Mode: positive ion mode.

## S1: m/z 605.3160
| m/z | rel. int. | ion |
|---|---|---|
| 159.0801 | 14 | C11H11O+ |
| 193.0405 | 12 |  |
| 205.0408 | 12 |  |
| 213.1629 | 19 | C16H21+ |
| 215.1429 | 44 | C15H19O+ |
| 223.0518 | 90 | C11H12O3P+ |
| 241.0621 | 25 |  |
| 243.1743 | 21 | C17H23O+ |
| 271.2058 | 112 | C19H27O+ |
| 279.1149 | 269 | C15H20O3P+ |
| 297.1253 | 46 |  |
| 305.0351 | 11 |  |
| 335.1780 | 225 | C19H28O3P+ |
| 343.0852 | 40 |  |
| 361.0971 | 22 |  |
| 399.1486 | 16 |  |
| 417.1579 | 14 |  |
| 437.1263 | 17 |  |
| 493.1898 | 43 |  |
| 549.2525 | 63 |  |
| 603.3900 | 14 |  |
| 605.3151 | 999 | C33H51O6P2+ precursor |
ID: Level 3: C33H50O6P2 | [M+H]+ | Bis (2,4-di-tert-butylphenyl) pentaerythritol diphosphite or isomer | CC(C)(C)c1ccc(OP2OCC3(CO2)COP(Oc2ccc(C(C)(C)C)cc2C(C)(C)C)OC3)c(C(C)(C)C)c1. Retention 436 s.

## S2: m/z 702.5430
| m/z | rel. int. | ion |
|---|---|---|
| 266.2820 | 13 |  |
| 279.2649 | 19 |  |
| 311.2591 | 35 | C19H35O3+ |
| 313.2746 | 89 | C19H37O3+ |
| 339.2886 | 393 | C21H39O3+ |
| 364.2599 | 168 | C18H39NO4P+ |
| 390.2754 | 49 | C20H41NO4P+ |
| 392.2954 | 21 |  |
| 438.2921 | 9 |  |
| 462.2984 | 24 | C23H45NO6P+ |
| 561.5258 | 134 | C37H69O3+ |
| 684.5397 | 18 |  |
| 702.5433 | 999 | C39H77NO7P+ precursor |
ID: Ion C39H77NO7P+, likely [M+H]+ of C39H76NO7P; structure open. Likely class: Glycerophospholipids. Estimated probability 1.00. Retention 436 s.

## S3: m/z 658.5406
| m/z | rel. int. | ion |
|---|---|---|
| 135.1139 | 24 |  |
| 163.1497 | 16 |  |
| 175.1468 | 18 |  |
| 197.1311 | 21 |  |
| 201.1625 | 38 | C15H21+ |
| 203.1786 | 22 |  |
| 211.1418 | 17 |  |
| 263.2426 | 19 |  |
| 267.2118 | 75 | C20H27+ |
| 269.2312 | 34 |  |
| 285.2220 | 77 | C20H29O+ |
| 287.2354 | 54 | C20H31O+ |
| 311.2569 | 66 | C19H35O3+ |
| 337.2738 | 282 | C21H37O3+ |
| 339.2903 | 397 | C21H39O3+ |
| 359.2582 | 86 | C23H35O3+ |
| 361.2764 | 38 |  |
| 387.2956 | 24 |  |
| 623.5027 | 731 | C41H67O4+ (H2O + NH3 lost) |
| 641.5145 | 522 | C41H69O5+ (NH3 lost) |
| 641.5836 | 17 |  |
| 658.5382 | 999 | C41H72NO5+ precursor |
ID: Fragments are those of a diacylglycerol. Mass fits DG 38:6, C41H68O5, as [M+NH4]+. Retention 441 s.

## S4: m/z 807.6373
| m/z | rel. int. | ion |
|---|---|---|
| 184.0715 | 28 |  |
| 185.0792 | 6 |  |
| 579.5327 | 22 |  |
| 624.5684 | 118 |  |
| 720.5527 | 21 |  |
| 748.5648 | 206 | C42H80NNaO6P+ (C3H9N lost) |
| 805.0674 | 5 |  |
| 807.6327 | 999 | C45H89N2NaO6P+ precursor |
ID: [M+Na]+ of SM 40:2;O2, C45H89N2O6P. Estimated probability 0.98. Retention 442 s.

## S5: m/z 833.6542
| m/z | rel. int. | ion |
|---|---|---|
| 650.5812 | 141 |  |
| 774.5748 | 210 | C44H82NNaO6P+ (C3H9N lost) |
| 830.9768 | 7 |  |
| 833.6494 | 999 | C47H91N2NaO6P+ precursor |
ID: [M+Na]+ of SM 42:3;O2, C47H91N2O6P. Estimated probability 0.97. Retention 445 s.

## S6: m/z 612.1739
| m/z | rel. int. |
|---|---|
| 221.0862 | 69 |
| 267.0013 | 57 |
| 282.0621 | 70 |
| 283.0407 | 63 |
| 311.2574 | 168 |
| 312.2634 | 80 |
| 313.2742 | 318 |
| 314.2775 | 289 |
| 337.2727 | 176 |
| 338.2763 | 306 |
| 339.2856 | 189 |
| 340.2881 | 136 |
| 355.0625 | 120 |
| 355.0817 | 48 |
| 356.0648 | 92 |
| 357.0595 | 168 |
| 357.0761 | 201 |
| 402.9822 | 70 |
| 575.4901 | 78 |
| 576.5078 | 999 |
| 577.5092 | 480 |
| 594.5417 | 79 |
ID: No confident match or formula. Retention 456 s.

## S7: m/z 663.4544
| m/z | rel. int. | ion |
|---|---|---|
| 327.0775 | 11 |  |
| 383.1401 | 26 | C22H24O4P+ |
| 439.2024 | 97 | C26H32O4P+ |
| 495.2655 | 321 | C30H40O4P+ |
| 551.3276 | 351 | C34H48O4P+ |
| 607.3901 | 447 | C38H56O4P+ (C4H8 lost) |
| 663.4530 | 999 | C42H64O4P+ precursor |
ID: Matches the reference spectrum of Tris(2,4-di-tert-butylphenyl)phosphate. Formula C42H63O4P, ion [M+H]+, structure CC(C)(C)c1ccc(OP(=O)(Oc2ccc(C(C)(C)C)cc2C(C)(C)C)Oc2ccc(C(C)(C)C)cc2C(C)(C)C)c(C(C)(C)C)c1. Belongs to Organic phosphoric acids and derivatives. Retention 456 s.

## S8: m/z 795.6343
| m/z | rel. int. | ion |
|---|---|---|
| 184.0724 | 10 |  |
| 612.5680 | 100 |  |
| 736.5594 | 213 | C41H80NNaO6P+ (C3H9N lost) |
| 795.6332 | 999 | C44H89N2NaO6P+ precursor |
ID: Ion C44H89N2NaO6P+, likely [M+Na]+ of C44H89N2O6P; structure open. Likely class: Sphingolipids. Estimated probability 0.95. Retention 459 s.

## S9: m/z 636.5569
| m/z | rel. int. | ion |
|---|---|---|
| 263.2366 | 34 |  |
| 337.2744 | 617 | C21H37O3+ |
| 339.2896 | 705 | C21H39O3+ |
| 601.5200 | 999 | C39H69O4+ (H2O + NH3 lost) |
| 619.5311 | 294 | C39H71O5+ (NH3 lost) |
| 636.5566 | 521 | C39H74NO5+ precursor |
ID: Level 3: DG 18:1_18:2 | C39H70O5 | [M+NH4]+. Retention 461 s.

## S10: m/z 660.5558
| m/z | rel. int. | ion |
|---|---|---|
| 203.1797 | 52 | C15H23+ |
| 269.2250 | 90 | C20H29+ |
| 287.2360 | 195 | C20H31O+ |
| 313.2706 | 27 |  |
| 337.2780 | 40 |  |
| 339.2899 | 887 | C21H39O3+ |
| 361.2761 | 124 | C26H35N+• |
| 625.5197 | 981 | C41H69O4+ (H2O + NH3 lost) |
| 643.5319 | 669 | C41H71O5+ (NH3 lost) |
| 660.5571 | 999 | C41H74NO5+ precursor |
ID: Lipid: DG 18:1_20:4 (C41H70O5, [M+NH4]+). Retention 462 s.

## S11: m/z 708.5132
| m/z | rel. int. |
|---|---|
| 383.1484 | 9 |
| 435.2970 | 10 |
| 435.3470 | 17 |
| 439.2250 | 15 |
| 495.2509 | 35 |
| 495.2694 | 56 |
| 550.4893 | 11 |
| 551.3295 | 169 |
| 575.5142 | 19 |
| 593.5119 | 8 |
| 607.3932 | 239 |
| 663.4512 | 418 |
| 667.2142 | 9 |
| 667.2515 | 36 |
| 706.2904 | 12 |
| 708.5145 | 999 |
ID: Unassigned. Retention 462 s.

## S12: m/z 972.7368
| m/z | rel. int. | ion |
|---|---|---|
| 264.2683 | 80 | C18H34N+ |
| 612.6058 | 92 | C42H78NO+ |
| 630.6164 | 626 | C42H80NO2+ |
| 648.6324 | 100 |  |
| 792.6562 | 17 | C44H90NO10+ |
| 810.6821 | 15 |  |
| 912.6060 | 18 |  |
| 954.7215 | 741 | C54H100NO12+ (H2O lost) |
| 972.7334 | 999 | C54H102NO13+ precursor |
ID: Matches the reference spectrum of Hex2Cer 18:1;O2/24:1: C54H101NO13, ion [M+H]+. Compound class: dihexosylceramide. Retention 463 s.

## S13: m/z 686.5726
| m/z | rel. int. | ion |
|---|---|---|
| 123.1141 | 14 |  |
| 149.0216 | 95 |  |
| 167.0365 | 34 |  |
| 175.1462 | 14 |  |
| 205.0845 | 27 | C12H13O3+ |
| 215.1819 | 19 |  |
| 265.2454 | 13 |  |
| 279.1598 | 109 | C16H23O4+ |
| 297.2579 | 30 | C22H33+ |
| 313.2516 | 90 | C22H33O+ |
| 337.2720 | 62 | C21H37O3+ |
| 339.2894 | 247 | C21H39O3+ |
| 361.2635 | 18 |  |
| 365.3130 | 29 |  |
| 387.2884 | 156 | C25H39O3+ |
| 389.2988 | 15 |  |
| 389.3146 | 20 |  |
| 391.2826 | 309 | C24H39O4+ |
| 651.5376 | 597 | C43H71O4+ (H2O + NH3 lost) |
| 669.5464 | 651 | C43H73O5+ (NH3 lost) |
| 686.5723 | 999 | C43H76NO5+ precursor |
ID: DG 18:1_22:5, C43H72O5, [M+NH4]+; diacylglycerol by its class-specific fragments. Retention 464 s.

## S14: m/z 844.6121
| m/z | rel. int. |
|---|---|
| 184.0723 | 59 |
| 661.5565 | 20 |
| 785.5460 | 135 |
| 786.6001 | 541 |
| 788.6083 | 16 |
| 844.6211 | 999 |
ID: No annotation. Retention 465 s.

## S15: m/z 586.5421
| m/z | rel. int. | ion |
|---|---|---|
| 313.2732 | 620 | C19H37O3+ |
| 551.5032 | 999 | C35H67O4+ (H2O + NH3 lost) |
| 569.5170 | 53 |  |
| 586.5355 | 306 | C35H72NO5+ precursor |
ID: DG 16:0_16:0, C35H68O5, [M+NH4]+; diacylglycerol by its class-specific fragments. Retention 476 s.

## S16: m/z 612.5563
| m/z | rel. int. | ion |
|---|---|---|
| 313.2740 | 560 | C19H37O3+ |
| 339.2904 | 538 | C21H39O3+ |
| 577.5198 | 999 | C37H69O4+ (H2O + NH3 lost) |
| 595.5297 | 94 | C37H71O5+ (NH3 lost) |
| 612.5574 | 355 | C37H74NO5+ precursor |
ID: DG 16:0_18:1, C37H70O5, [M+NH4]+; diacylglycerol by its class-specific fragments. Retention 480 s.

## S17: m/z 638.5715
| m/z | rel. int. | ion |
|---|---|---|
| 265.2523 | 28 |  |
| 339.2892 | 999 | C21H39O3+ |
| 603.5344 | 875 | C39H71O4+ (H2O + NH3 lost) |
| 621.5467 | 114 | C39H73O5+ (NH3 lost) |
| 638.5717 | 367 | C39H76NO5+ precursor |
ID: Head-group and chain ions give diacylglycerol: DG 18:1_18:1, C39H72O5, [M+NH4]+. Retention 484 s.

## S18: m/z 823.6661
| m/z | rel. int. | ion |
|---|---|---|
| 640.5997 | 114 |  |
| 764.5931 | 222 | C43H84NNaO6P+ (C3H9N lost) |
| 821.0460 | 7 |  |
| 823.6652 | 999 | C46H93N2NaO6P+ precursor |
ID: Ion C46H93N2NaO6P+, likely [M+Na]+ of C46H93N2O6P; structure open. Likely class: Sphingolipids. Estimated probability 0.99. Retention 490 s.

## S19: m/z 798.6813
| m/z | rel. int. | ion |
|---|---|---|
| 149.0218 | 108 |  |
| 167.0335 | 34 |  |
| 184.0723 | 238 | C9H12O4+• |
| 250.2474 | 69 |  |
| 252.2579 | 24 |  |
| 264.2678 | 166 | C18H34N+ |
| 279.1620 | 43 |  |
| 391.2820 | 589 | C24H39O4+ |
| 439.3445 | 22 |  |
| 465.3492 | 20 |  |
| 600.6051 | 141 | C41H78NO+ |
| 618.6177 | 409 | C41H80NO2+ |
| 636.6253 | 55 | C41H82NO3+ |
| 739.4481 | 20 |  |
| 739.4746 | 47 |  |
| 780.6750 | 999 | C47H90NO7+ (H2O lost) |
ID: Ion C47H92NO8+, likely [M+H]+ of C47H91NO8; structure open. Likely class: Sphingolipids. Estimated probability 0.94. Retention 495 s.

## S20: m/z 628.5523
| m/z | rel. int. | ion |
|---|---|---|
| 57.0685 | 10 |  |
| 127.1122 | 10 |  |
| 313.2844 | 8 |  |
| 327.2514 | 8 |  |
| 328.2984 | 8 |  |
| 355.2592 | 12 |  |
| 355.2852 | 291 | C21H39O4+ |
| 355.3358 | 18 |  |
| 383.3149 | 246 | C23H43O4+ |
| 411.3444 | 251 | C25H47O4+ |
| 439.3795 | 127 | C27H51O4+ |
| 467.4033 | 164 |  |
| 467.4411 | 10 |  |
| 495.4389 | 120 | C31H59O4+ |
| 523.4679 | 65 |  |
| 551.4860 | 15 |  |
| 551.5044 | 15 | C35H67O4+ (C2H7NO2 lost) |
| 593.5239 | 36 |  |
| 593.5514 | 85 |  |
| 610.5967 | 11 |  |
| 611.4672 | 21 |  |
| 628.5511 | 999 | C37H74NO6+ precursor |
ID: triacylglycerol; TG 34:0; C37H70O6; [M+NH4]+. Retention 499 s.

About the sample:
Method: positive mode QTOF
Run type: pooled QC
Dataset: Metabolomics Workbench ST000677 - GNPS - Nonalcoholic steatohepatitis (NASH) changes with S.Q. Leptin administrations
